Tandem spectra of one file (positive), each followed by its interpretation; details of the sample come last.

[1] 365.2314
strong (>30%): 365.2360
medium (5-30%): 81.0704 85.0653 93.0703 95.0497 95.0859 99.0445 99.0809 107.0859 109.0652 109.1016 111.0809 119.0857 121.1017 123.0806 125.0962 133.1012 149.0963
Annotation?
No annotation. RT 4.6 min.

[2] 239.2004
strong (>30%): 81.0704 [C6H9+] 95.0859 [C7H11+] 109.1014 [C8H13+] 203.1793 [C15H23+] 211.2054 [C14H27O+]
medium (5-30%): 83.0860 [C6H11+] 97.1016 [C7H13+] 105.0338 107.0858 [C8H11+] 119.0857 [C9H11+] 121.1013 123.1169 [C9H15+] 133.1012 137.1324 [C10H17+] 147.1167 163.0752 212.2089 221.1896 [C15H25O+]
Which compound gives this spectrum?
Ion formula C15H27O2+; adduct and structure open. RT 4.6 min.

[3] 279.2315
strong (>30%): 81.0704 [C6H9+] 93.0703 [C7H9+] 95.0859 [C7H11+] 97.0652 [C6H9O+] 99.0808 [C6H11O+] 107.0858 [C8H11+] 109.0651 [C7H9O+] 109.1014 [C8H13+] 119.0857 [C9H11+] 121.1012 125.0598 125.0977 127.1118 133.1011 135.1168 [C10H15+] 147.1167 [C11H15+] 149.1324 [C11H17+] 151.1117 [C10H15O+]
Which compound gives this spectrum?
Tentative: FA 18:3 (C18H30O2, [M+H]+). Belongs to fatty acid. RT 4.6 min.

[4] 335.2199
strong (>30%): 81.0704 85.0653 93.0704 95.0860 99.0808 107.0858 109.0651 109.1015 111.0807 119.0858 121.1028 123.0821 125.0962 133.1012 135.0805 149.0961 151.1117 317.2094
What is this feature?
Unassigned. RT 4.6 min.

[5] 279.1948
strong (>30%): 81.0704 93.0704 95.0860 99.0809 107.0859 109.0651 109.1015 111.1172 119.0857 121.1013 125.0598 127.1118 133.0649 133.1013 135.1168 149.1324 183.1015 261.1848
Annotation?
Unknown. RT 4.6 min.

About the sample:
Source given for the study: drinking fountain
Instrument: Q Exactive
Preparation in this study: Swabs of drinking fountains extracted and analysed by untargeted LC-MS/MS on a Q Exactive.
Setting: public drinking fountain
Material: drinking fountain swab
Dataset: Wide MS Course Human Habitat Group 5
